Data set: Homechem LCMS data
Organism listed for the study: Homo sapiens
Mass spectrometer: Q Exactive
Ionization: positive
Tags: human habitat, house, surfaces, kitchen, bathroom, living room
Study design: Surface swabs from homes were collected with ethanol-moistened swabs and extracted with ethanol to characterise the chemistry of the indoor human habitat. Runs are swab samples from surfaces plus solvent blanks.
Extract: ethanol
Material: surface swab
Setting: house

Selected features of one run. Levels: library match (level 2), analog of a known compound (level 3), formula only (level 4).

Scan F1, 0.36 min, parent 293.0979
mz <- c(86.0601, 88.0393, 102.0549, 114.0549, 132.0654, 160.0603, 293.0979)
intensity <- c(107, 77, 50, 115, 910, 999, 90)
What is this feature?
[M+H]+ of EDTA (C10H16N2O8); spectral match. O=C(O)CN(CCN(CC(=O)O)CC(=O)O)CC(=O)O No standard was run, so an isomer is possible. Belongs to Organic acids and derivatives / Carboxylic acids and derivatives.
Annotated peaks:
86.0601: C4H8NO+
88.0393: C3H6NO2+
102.0549: C4H8NO2+
114.0549: C5H8NO2+
132.0654: C5H10NO3+
160.0603: C6H10NO4+ (*CCN(CC(=O)O)CC(=O)O)
293.0979: C10H17N2O8+ (precursor)

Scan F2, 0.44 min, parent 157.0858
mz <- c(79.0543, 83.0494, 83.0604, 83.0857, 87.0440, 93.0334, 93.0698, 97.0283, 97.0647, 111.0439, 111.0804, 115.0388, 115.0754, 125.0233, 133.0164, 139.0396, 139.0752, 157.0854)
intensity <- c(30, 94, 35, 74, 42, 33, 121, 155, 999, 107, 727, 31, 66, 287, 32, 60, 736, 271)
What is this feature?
Ion C8H13O3+, likely [M+H]+ of C8H12O3; structure open.
Annotated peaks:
83.0494: C5H7O+ loss of C3H6O2
83.0857: C6H11+ loss of C2H2O3
87.0440: C4H7O2+ loss of C4H6O
93.0698: C7H9+ loss of CH2O2 + H2O
97.0283: C5H5O2+ loss of C3H8O
97.0647: C6H9O+ loss of C2H4O2
111.0439: C6H7O2+ loss of C2H6O
111.0804: C7H11O+ loss of CH2O2
115.0754: C6H11O2+ loss of C2H2O
139.0752: C8H11O2+ loss of H2O
157.0854: C8H13O3+ (precursor)

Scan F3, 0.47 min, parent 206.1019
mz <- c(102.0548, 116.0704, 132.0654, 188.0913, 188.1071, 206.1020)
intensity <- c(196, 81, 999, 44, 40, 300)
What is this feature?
The ion is C8H16NO5+. Class: Carboxylic acids and derivatives.
Annotated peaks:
102.0548: C4H8NO2+
116.0704: C5H10NO2+ loss of C3H6O3
132.0654: C5H10NO3+ loss of C3H6O2
188.0913: C8H14NO4+ loss of H2O
206.1020: C8H16NO5+ (precursor)

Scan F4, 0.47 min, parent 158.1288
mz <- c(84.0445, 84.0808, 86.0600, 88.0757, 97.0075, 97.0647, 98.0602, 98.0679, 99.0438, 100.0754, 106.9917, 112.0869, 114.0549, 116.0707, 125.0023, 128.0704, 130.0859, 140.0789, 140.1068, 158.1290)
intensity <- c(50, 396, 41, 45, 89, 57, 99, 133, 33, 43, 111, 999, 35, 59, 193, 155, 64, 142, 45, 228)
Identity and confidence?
The ion is C7H16N3O+.
Annotated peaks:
84.0445: C4H6NO+ loss of C3H10N2
84.0808: C5H10N+ loss of C2H6N2O
86.0600: C4H8NO+ loss of C3H8N2
88.0757: C4H10NO+ loss of C3H6N2
97.0647: C6H9O+ loss of CH7N3
98.0602: C5H8NO+ loss of C2H8N2
100.0754: C5H10NO+ loss of C2H6N2
112.0869: C5H10N3+ loss of C2H6O
158.1290: C7H16N3O+ (precursor)

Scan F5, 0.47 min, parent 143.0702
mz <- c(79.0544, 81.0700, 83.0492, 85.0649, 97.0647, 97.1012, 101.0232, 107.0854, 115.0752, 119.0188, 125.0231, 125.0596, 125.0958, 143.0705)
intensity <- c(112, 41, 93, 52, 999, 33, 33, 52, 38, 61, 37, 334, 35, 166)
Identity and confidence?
The ion is C7H11O3+.
Annotated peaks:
79.0544: C6H7+ loss of CH2O2 + H2O
81.0700: C6H9+ loss of CH2O3
83.0492: C5H7O+ loss of C2H4O2
85.0649: C5H9O+ loss of C2H2O2
97.0647: C6H9O+ loss of CH2O2
125.0596: C7H9O2+ loss of H2O
143.0705: C7H11O3+ (precursor)

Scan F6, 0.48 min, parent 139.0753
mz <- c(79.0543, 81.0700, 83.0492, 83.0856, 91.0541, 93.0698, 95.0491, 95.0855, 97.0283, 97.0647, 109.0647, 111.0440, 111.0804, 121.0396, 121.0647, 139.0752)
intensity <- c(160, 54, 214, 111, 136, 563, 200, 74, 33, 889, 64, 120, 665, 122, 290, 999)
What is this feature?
The ion is C8H11O2+.
Annotated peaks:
79.0543: C6H7+ loss of C2H4O2
81.0700: C6H9+ loss of C2H2O2
83.0492: C5H7O+ loss of C3H4O
83.0856: C6H11+ loss of C2O2
91.0541: C7H7+ loss of CH4O2
93.0698: C7H9+ loss of CH2O2
95.0491: C6H7O+ loss of C2H4O
95.0855: C7H11+ loss of CO2
97.0647: C6H9O+ loss of C2H2O
109.0647: C7H9O+ loss of CH2O
111.0440: C6H7O2+ loss of C2H4
111.0804: C7H11O+ loss of CO
121.0647: C8H9O+ loss of H2O
139.0752: C8H11O2+ (precursor)

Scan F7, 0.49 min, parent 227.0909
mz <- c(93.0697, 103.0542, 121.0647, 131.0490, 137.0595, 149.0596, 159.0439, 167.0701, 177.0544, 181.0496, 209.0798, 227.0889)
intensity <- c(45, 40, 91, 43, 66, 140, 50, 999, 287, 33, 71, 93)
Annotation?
Ion C11H15O5+, likely [M+H]+ of C11H14O5; structure open.
Annotated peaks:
93.0697: C7H9+
121.0647: C8H9O+
131.0490: C9H7O+ loss of C2H8O4
137.0595: C8H9O2+ loss of C3H6O3
149.0596: C9H9O2+ loss of C2H6O3
159.0439: C10H7O2+ loss of CH8O3
167.0701: C9H11O3+ loss of C2H4O2
177.0544: C10H9O3+ loss of CH6O2
209.0798: C11H13O4+ loss of H2O
227.0889: C11H15O5+ (precursor)

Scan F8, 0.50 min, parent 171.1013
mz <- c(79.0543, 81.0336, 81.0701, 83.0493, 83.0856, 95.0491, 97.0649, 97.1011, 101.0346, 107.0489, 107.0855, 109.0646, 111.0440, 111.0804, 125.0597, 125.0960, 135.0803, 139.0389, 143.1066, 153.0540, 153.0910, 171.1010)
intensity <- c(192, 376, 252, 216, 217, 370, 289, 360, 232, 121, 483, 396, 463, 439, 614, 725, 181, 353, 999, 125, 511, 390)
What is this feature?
The ion is C9H15O3+.
Annotated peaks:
79.0543: C6H7+ loss of C3H8O3
81.0336: C5H5O+ loss of C4H10O2
81.0701: C6H9+ loss of C3H6O3
83.0493: C5H7O+ loss of C4H8O2
83.0856: C6H11+ loss of C3H4O3
95.0491: C6H7O+ loss of C3H8O2
97.0649: C6H9O+ loss of C3H6O2
97.1011: C7H13+ loss of C2H2O3
107.0489: C7H7O+ loss of C2H8O2
107.0855: C8H11+ loss of CH2O2 + H2O
109.0646: C7H9O+ loss of C2H6O2
111.0440: C6H7O2+ loss of C3H8O
111.0804: C7H11O+ loss of C2H4O2
125.0597: C7H9O2+ loss of C2H6O
143.1066: C8H15O2+ loss of CO
153.0910: C9H13O2+ loss of H2O
171.1010: C9H15O3+ (precursor)

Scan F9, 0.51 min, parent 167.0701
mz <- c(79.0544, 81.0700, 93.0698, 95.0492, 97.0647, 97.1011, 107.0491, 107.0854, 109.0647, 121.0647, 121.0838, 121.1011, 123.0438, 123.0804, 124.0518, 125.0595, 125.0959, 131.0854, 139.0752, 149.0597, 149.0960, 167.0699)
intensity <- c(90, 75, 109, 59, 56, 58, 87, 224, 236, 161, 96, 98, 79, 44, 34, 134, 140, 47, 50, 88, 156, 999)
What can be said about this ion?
The ion is C9H11O3+.
Annotated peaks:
79.0544: C6H7+ loss of C3H4O3
81.0700: C6H9+ loss of C3H2O3
93.0698: C7H9+ loss of C2H2O3
95.0492: C6H7O+ loss of C3H4O2
97.0647: C6H9O+ loss of C3H2O2
107.0491: C7H7O+ loss of C2H4O2
109.0647: C7H9O+ loss of C2H2O2
121.0647: C8H9O+ loss of CH2O2
123.0438: C7H7O2+ loss of C2H4O
124.0518: C7H8O2+•
125.0595: C7H9O2+ loss of C2H2O
139.0752: C8H11O2+ loss of CO
149.0597: C9H9O2+ loss of H2O
167.0699: C9H11O3+ (precursor)

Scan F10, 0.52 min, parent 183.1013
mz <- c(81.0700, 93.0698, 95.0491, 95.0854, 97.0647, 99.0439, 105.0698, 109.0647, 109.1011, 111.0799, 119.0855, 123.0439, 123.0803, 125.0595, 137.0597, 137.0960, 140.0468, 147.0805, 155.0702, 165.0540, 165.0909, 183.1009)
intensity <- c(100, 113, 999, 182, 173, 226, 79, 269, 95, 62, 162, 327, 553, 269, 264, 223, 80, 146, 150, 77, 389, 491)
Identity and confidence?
Ion C10H15O3+, likely [M+H]+ of C10H14O3; structure open.
Annotated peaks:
81.0700: C6H9+
93.0698: C7H9+ loss of C3H6O3
95.0491: C6H7O+ loss of C4H8O2
95.0854: C7H11+ loss of C3H4O3
97.0647: C6H9O+ loss of C4H6O2
99.0439: C5H7O2+ loss of C5H8O
105.0698: C8H9+ loss of C2H6O3
109.0647: C7H9O+ loss of C3H6O2
109.1011: C8H13+ loss of C2H2O3
111.0799: C7H11O+ loss of C3H4O2
119.0855: C9H11+ loss of CH2O2 + H2O
123.0439: C7H7O2+ loss of C3H8O
125.0595: C7H9O2+ loss of C3H6O
137.0597: C8H9O2+ loss of C2H6O
137.0960: C9H13O+ loss of CH2O2
147.0805: C10H11O+ loss of 2 H2O
155.0702: C8H11O3+ loss of C2H4
165.0909: C10H13O2+ loss of H2O
183.1009: C10H15O3+ (precursor)

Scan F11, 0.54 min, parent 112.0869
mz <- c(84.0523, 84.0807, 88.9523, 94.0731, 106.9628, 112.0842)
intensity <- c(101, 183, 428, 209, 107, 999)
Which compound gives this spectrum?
Not annotated.

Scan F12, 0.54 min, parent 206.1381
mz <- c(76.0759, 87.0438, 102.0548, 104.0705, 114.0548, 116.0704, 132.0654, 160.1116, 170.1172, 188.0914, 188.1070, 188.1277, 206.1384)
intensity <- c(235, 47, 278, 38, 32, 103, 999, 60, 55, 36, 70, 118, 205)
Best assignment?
The ion is C9H20NO4+.
Annotated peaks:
76.0759: C3H10NO+
87.0438: C4H7O2+
102.0548: C4H8NO2+
116.0704: C5H10NO2+ loss of C4H10O2
132.0654: C5H10NO3+ loss of C4H10O
170.1172: C9H16NO2+ loss of 2 H2O
188.1277: C9H18NO3+ loss of H2O
206.1384: C9H20NO4+ (precursor)

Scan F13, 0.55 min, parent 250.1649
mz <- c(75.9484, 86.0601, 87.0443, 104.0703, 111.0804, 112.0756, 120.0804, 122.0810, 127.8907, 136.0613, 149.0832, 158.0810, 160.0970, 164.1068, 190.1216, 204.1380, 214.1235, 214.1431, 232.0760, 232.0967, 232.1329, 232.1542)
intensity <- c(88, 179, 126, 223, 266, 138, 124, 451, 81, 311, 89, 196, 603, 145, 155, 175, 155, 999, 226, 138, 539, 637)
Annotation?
The ion is C11H24NO5+. This ion alone may not settle the call.
Annotated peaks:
86.0601: C4H8NO+
87.0443: C4H7O2+
104.0703: C4H10NO2+
111.0804: C7H11O+
112.0756: C6H10NO+
120.0804: C8H10N+
122.0810: C4H12NO3+
136.0613: C4H10NO4+
160.0970: C7H14NO3+ loss of C4H10O2
164.1068: C10H14NO+ loss of CH10O4
214.1431: C11H20NO3+ loss of 2 H2O
232.1542: C11H22NO4+ loss of H2O

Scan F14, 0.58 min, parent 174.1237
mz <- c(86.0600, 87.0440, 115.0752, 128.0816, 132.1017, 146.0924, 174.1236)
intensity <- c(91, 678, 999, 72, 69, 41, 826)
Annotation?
Ion C7H16N3O2+, likely [M+H]+ of C7H15N3O2; structure open. Class: Carboxylic acids and derivatives.
Annotated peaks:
86.0600: C4H8NO+ loss of C3H8N2O
87.0440: C4H7O2+ loss of C3H9N3
115.0752: C6H11O2+ loss of CH5N3
128.0816: C5H10N3O+ loss of C2H6O
132.1017: C6H14NO2+ loss of CH2N2
146.0924: C5H12N3O2+ loss of C2H4
174.1236: C7H16N3O2+ (precursor)
Structure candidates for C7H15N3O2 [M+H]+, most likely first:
ethyl 4-(diaminomethylideneamino)butanoate, CCOC(=O)CCCNC(=N)N (in silico) (0.17)
not listed (0.83)

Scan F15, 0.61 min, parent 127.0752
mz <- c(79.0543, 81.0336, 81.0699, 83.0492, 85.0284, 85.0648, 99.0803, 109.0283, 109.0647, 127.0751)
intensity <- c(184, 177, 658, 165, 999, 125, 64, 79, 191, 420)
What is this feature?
The ion is C7H11O2+.
Annotated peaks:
79.0543: C6H7+ loss of CH4O2
81.0336: C5H5O+ loss of C2H6O
81.0699: C6H9+ loss of CH2O2
83.0492: C5H7O+ loss of C2H4O
85.0284: C4H5O2+ loss of C3H6
85.0648: C5H9O+ loss of C2H2O
99.0803: C6H11O+ loss of CO
109.0647: C7H9O+ loss of H2O
127.0751: C7H11O2+ (precursor)

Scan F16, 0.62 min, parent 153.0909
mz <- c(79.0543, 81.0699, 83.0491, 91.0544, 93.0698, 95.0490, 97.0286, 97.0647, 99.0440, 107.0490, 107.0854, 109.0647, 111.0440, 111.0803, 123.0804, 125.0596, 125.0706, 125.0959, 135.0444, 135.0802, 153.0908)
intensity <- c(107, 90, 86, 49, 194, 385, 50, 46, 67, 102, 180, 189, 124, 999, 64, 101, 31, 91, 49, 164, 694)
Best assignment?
The ion is C9H13O2+.
Annotated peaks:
79.0543: C6H7+ loss of C3H6O2
81.0699: C6H9+ loss of C3H4O2
83.0491: C5H7O+ loss of C4H6O
91.0544: C7H7+ loss of C2H6O2
93.0698: C7H9+ loss of C2H4O2
95.0490: C6H7O+ loss of C3H6O
97.0286: C5H5O2+ loss of C4H8
97.0647: C6H9O+ loss of C3H4O
99.0440: C5H7O2+ loss of C4H6
107.0490: C7H7O+ loss of C2H6O
107.0854: C8H11+ loss of CH2O2
109.0647: C7H9O+ loss of C2H4O
111.0440: C6H7O2+ loss of C3H6
111.0803: C7H11O+ loss of C2H2O
125.0596: C7H9O2+ loss of C2H4
153.0908: C9H13O2+ (precursor)

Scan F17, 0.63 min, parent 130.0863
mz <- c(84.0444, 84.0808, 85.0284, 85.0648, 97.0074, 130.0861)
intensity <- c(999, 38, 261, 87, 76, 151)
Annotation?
The ion is C6H12NO2+.
Annotated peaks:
84.0444: C4H6NO+ loss of C2H6O
85.0284: C4H5O2+ loss of C2H7N
85.0648: C5H9O+ loss of CH3NO
130.0861: C6H12NO2+ (precursor)

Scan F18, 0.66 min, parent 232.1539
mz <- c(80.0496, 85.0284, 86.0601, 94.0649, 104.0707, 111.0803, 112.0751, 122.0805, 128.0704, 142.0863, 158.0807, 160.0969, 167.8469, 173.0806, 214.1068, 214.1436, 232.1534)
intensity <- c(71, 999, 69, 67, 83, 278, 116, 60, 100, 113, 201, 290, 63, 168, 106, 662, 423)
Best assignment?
The ion is C11H22NO4+. Class: Fatty Acyls.
Annotated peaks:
80.0496: C5H6N+
85.0284: C4H5O2+
86.0601: C4H8NO+
94.0649: C6H8N+
104.0707: C4H10NO2+
111.0803: C7H11O+
112.0751: C6H10NO+
122.0805: C4H12NO3+
128.0704: C6H10NO2+
142.0863: C7H12NO2+ loss of C4H10O2
158.0807: C7H12NO3+ loss of C4H10O
160.0969: C7H14NO3+ loss of C4H8O
173.0806: C8H13O4+ loss of C3H9N
214.1436: C11H20NO3+ loss of H2O
232.1534: C11H22NO4+ (precursor)

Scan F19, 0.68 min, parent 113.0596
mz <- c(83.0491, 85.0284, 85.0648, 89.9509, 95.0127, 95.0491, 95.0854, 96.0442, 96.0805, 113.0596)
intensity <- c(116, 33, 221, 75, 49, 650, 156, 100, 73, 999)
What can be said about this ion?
Ion C6H9O2+, likely [M+H]+ of C6H8O2; structure open.
Annotated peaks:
83.0491: C5H7O+ loss of CH2O
85.0284: C4H5O2+ loss of C2H4
85.0648: C5H9O+ loss of CO
95.0491: C6H7O+ loss of H2O
113.0596: C6H9O2+ (precursor)
Structure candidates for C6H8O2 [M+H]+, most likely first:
3-Methyl-1,2-cyclopentanedione, CC1CCC(=O)C1=O (0.12)
4-methyl-2-oxopent-3-enal, CC(C)=CC(=O)C=O (0.06)
2-methylpent-2-enedial, CC(C=O)=CCC=O (0.03)
not listed (0.79)

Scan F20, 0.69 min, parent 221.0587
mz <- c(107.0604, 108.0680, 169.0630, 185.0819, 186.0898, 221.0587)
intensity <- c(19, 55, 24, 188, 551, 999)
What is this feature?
The ion is C10H10ClN4+.
Annotated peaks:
108.0680: C6H8N2+•
185.0819: C10H9N4+ loss of HCl
186.0898: C10H10N4+•
221.0587: C10H10ClN4+ (precursor)

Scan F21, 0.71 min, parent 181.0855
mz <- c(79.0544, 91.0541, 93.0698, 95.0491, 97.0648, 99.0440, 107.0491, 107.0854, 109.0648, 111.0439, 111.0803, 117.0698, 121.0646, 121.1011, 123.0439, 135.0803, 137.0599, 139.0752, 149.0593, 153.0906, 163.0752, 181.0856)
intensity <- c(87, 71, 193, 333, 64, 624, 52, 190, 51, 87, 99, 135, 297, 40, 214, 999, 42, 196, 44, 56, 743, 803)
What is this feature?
The ion is C10H13O3+.
Annotated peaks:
79.0544: C6H7+
91.0541: C7H7+ loss of C3H6O3
93.0698: C7H9+ loss of C3H4O3
95.0491: C6H7O+ loss of C4H6O2
97.0648: C6H9O+ loss of C4H4O2
99.0440: C5H7O2+ loss of C5H6O
107.0491: C7H7O+ loss of C3H6O2
107.0854: C8H11+ loss of C2H2O3
109.0648: C7H9O+ loss of C3H4O2
111.0439: C6H7O2+ loss of C4H6O
111.0803: C7H11O+ loss of C3H2O2
117.0698: C9H9+ loss of CH2O2 + H2O
121.0646: C8H9O+ loss of C2H4O2
123.0439: C7H7O2+ loss of C3H6O
137.0599: C8H9O2+ loss of C2H4O
139.0752: C8H11O2+ loss of C2H2O
149.0593: C9H9O2+ loss of CH4O
153.0906: C9H13O2+ loss of CO
163.0752: C10H11O2+ loss of H2O
181.0856: C10H13O3+ (precursor)

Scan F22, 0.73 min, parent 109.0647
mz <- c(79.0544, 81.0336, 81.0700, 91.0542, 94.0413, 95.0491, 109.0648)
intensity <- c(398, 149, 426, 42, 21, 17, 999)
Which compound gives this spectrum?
The ion is C7H9O+.
Annotated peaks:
79.0544: C6H7+ loss of CH2O
81.0336: C5H5O+ loss of C2H4
81.0700: C6H9+ loss of CO
91.0542: C7H7+ loss of H2O
95.0491: C6H7O+ loss of CH2
109.0648: C7H9O+ (precursor)

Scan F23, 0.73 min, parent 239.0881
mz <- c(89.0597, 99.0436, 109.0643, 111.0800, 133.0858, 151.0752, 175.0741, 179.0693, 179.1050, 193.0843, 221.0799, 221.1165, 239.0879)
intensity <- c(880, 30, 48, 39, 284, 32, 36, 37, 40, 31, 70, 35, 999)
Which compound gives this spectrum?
Ion C10H16NaO5+, likely [M+Na]+ of C10H16O5; structure open.
Annotated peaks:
89.0597: C4H9O2+
109.0643: C7H9O+
111.0800: C7H11O+
133.0858: C6H13O3+
179.0693: C10H11O3+ loss of H5NaO2
239.0879: C10H16NaO5+ (precursor)

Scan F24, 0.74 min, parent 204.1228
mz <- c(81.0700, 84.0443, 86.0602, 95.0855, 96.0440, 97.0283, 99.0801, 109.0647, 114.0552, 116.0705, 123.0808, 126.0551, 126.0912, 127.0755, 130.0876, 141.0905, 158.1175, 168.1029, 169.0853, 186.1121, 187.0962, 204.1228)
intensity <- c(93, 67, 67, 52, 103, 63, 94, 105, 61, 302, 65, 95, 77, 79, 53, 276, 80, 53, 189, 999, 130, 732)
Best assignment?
The ion is C9H18NO4+.
Annotated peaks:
81.0700: C6H9+
84.0443: C4H6NO+
86.0602: C4H8NO+
95.0855: C7H11+
96.0440: C5H6NO+
97.0283: C5H5O2+
99.0801: C6H11O+
109.0647: C7H9O+ loss of C2H9NO3
114.0552: C5H8NO2+ loss of C4H10O2
116.0705: C5H10NO2+ loss of C4H8O2
126.0551: C6H8NO2+ loss of C3H10O2
126.0912: C7H12NO+ loss of C2H6O3
127.0755: C7H11O2+ loss of C2H7NO2
141.0905: C8H13O2+ loss of CH5NO2
158.1175: C8H16NO2+ loss of CH2O2
169.0853: C9H13O3+ loss of H2O + NH3
186.1121: C9H16NO3+ loss of H2O
187.0962: C9H15O4+ loss of NH3
204.1228: C9H18NO4+ (precursor)

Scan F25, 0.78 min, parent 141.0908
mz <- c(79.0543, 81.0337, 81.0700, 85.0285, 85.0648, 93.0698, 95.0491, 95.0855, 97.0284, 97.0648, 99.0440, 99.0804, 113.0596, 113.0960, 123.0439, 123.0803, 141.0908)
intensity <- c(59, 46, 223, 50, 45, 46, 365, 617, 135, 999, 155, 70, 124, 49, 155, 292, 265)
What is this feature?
The ion is C8H13O2+.
Annotated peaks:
79.0543: C6H7+ loss of C2H6O2
81.0337: C5H5O+ loss of C3H8O
81.0700: C6H9+ loss of C2H4O2
85.0285: C4H5O2+ loss of C4H8
85.0648: C5H9O+ loss of C3H4O
93.0698: C7H9+ loss of CH4O2
95.0491: C6H7O+ loss of C2H6O
95.0855: C7H11+ loss of CH2O2
97.0284: C5H5O2+ loss of C3H8
97.0648: C6H9O+ loss of C2H4O
99.0440: C5H7O2+ loss of C3H6
99.0804: C6H11O+ loss of C2H2O
113.0596: C6H9O2+ loss of C2H4
113.0960: C7H13O+ loss of CO
141.0908: C8H13O2+ (precursor)
